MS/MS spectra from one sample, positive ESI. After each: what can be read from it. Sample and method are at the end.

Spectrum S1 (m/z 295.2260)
55.0538 [74%] [C4H7+]
57.0694 [40%] [C4H9+]
67.0537 [90%] [C5H7+]
69.0693 [56%] [C5H9+]
71.0849 [68%] [C5H11+]
79.0536 [47%] [C6H7+]
81.0692 [78%] [C6H9+]
83.0848 [38%] [C6H11+]
93.0691 [65%] [C7H9+]
95.0483 [32%] [C6H7O+]
95.0848 [59%] [C7H11+]
97.1004 [39%] [C7H13+ (C11H18O3 lost)]
99.0797 [37%] [C6H11O+ (C12H20O2 lost)]
107.0847 [50%] [C8H11+ (C10H20O3 lost)]
109.1004 [47%] [C8H13+ (C10H18O3 lost)]
119.0848 [27%] [C9H11+ (C9H20O3 lost)]
121.1003 [36%] [C9H13+ (C9H18O3 lost)]
125.0952 [29%] [C8H13O+ (C10H18O2 lost)]
151.1109 [42%] [C10H15O+ (C8H16O2 lost)]
165.1266 [42%] [C11H17O+ (C7H14O2 lost)]
277.2154 [100%] [C18H29O2+ (H2O lost)]
295.2265 [91%] [precursor]
What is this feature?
The ion is C18H31O3+. (p = 1.00). Retention time: 754 s.

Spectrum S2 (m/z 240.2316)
55.0538 [3%] [C4H7+ (C11H23NO lost)]
57.0694 [35%] [C4H9+ (C11H21NO lost)]
58.0647 [6%] [C3H8N+ (C12H22O lost)]
67.0537 [4%] [C5H7+ (C10H23NO lost)]
69.0696 [2%] [C5H9+ (C10H21NO lost)]
71.0850 [14%] [C5H11+ (C10H19NO lost)]
81.0693 [4%] [C6H9+ (C9H21NO lost)]
83.0850 [4%] [C6H11+ (C9H19NO lost)]
85.1005 [7%] [C6H13+ (C9H17NO lost)]
86.0957 [2%] [C5H12N+ (C10H18O lost)]
95.0849 [12%] [C7H11+ (C8H19NO lost)]
97.1004 [2%] [C7H13+ (C8H17NO lost)]
109.1004 [6%] [C8H13+ (C7H17NO lost)]
123.1160 [2%] [C9H15+ (C6H15NO lost)]
124.9993 [2%]
166.0853 [4%]
183.1736 [9%] [C12H23O+ (C3H7N lost)]
194.0971 [1%]
217.1126 [4%]
225.1015 [2%]
226.0419 [3%]
240.2315 [100%] [precursor]
What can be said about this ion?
The ion is C15H30NO+. (p = 1.00). Retention time: 755 s.
Candidates for C15H31NO2 [M+H-H2O]+, with the chance of each: Lauric isopropanolamide, CCCCCCCCCCCC(=O)NCC(C)O (15%) | N-(3-hydroxypropyl)dodecanamide, CCCCCCCCCCCC(=O)NCCCO (8%) | other (77%)

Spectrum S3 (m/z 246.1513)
55.0175 [9%] [C3H3O+ (C9H21NOS lost)]
55.0539 [54%] [C4H7+ (C8H17NO2S lost)]
57.0695 [24%] [C4H9+ (C8H15NO2S lost)]
58.9946 [74%] [C2H3S+ (C10H21NO2 lost)]
67.0538 [43%] [C5H7+ (C7H17NO2S lost)]
69.0694 [67%] [C5H9+ (C7H15NO2S lost)]
74.0054 [7%] [C2H4NS+ (C10H20O2 lost)]
76.0210 [32%] [C2H6NS+ (C10H18O2 lost)]
81.0693 [73%] [C6H9+ (C6H15NO2S lost)]
83.0850 [35%] [C6H11+ (C6H13NO2S lost)]
86.9893 [46%] [C3H3OS+ (C9H21NO lost)]
87.0257 [57%] [C4H7S+ (C8H17NO2 lost)]
88.0210 [11%] [C3H6NS+ (C9H18O2 lost)]
88.0387 [10%] [C3H6NO2+ (C9H18S lost)]
101.0413 [21%] [C5H9S+ (C7H15NO2 lost)]
104.9998 [19%] [C3H5O2S+ (C9H19N lost)]
116.0522 [17%] [C5H10NS+ (C7H14O2 lost)]
123.1162 [12%] [C9H15+ (C3H9NO2S lost)]
142.1584 [100%] [C9H20N+ (C3H4O2S lost)]
200.1462 [43%] [C11H22NS+ (CH2O2 lost)]
229.1250 [42%] [C12H21O2S+ (NH3 lost)]
246.1516 [30%] [precursor]
Annotation?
The ion is C12H24NO2S+. Class: Carboxylic acids and derivatives. (p = 1.00). Retention time: 756 s.

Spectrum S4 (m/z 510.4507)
57.0697 [3%]
60.0806 [14%] [C3H10N+]
85.0280 [100%] [C4H5O2+]
86.0960 [5%] [C5H12N+]
104.1066 [22%] [C5H14NO+]
144.1015 [3%]
171.0986 [4%]
184.0728 [19%] [C9H12O4+•]
251.0646 [16%]
381.1639 [8%]
510.4495 [34%] [precursor]
Best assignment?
Level 3: CAR 24:1 | C31H59NO4 | [M+H]+. Retention time: 757 s.

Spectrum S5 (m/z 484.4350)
57.0332 [14%] [C3H5O+]
57.0698 [7%] [C4H9+]
59.0488 [19%] [C3H7O+]
60.0804 [33%] [C3H10N+]
85.0279 [100%] [C4H5O2+]
104.1064 [31%] [C5H14NO+]
123.0410 [9%]
127.0320 [16%]
129.0475 [9%]
184.0725 [34%]
185.0974 [21%]
186.1051 [15%]
308.2281 [8%]
309.2751 [10%]
335.2510 [22%]
363.2468 [14%]
369.1287 [8%]
381.2562 [13%]
425.3626 [7%]
440.3299 [73%]
444.2962 [8%]
484.4346 [32%] [precursor]
What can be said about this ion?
CAR 22:0, C29H57NO4, [M+H]+; acylcarnitine by its class-specific fragments. Branching and the place of the chain on the backbone are not determined. Retention time: 757 s.

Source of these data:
Source: Homo sapiens
Mass spectrometer: Orbitrap Fusion Lumos
Material: plasma (NIST SRM 1950)
Method: C18 HSS T3, positive mode
Extract: cold ethanol protein precipitation
Dataset: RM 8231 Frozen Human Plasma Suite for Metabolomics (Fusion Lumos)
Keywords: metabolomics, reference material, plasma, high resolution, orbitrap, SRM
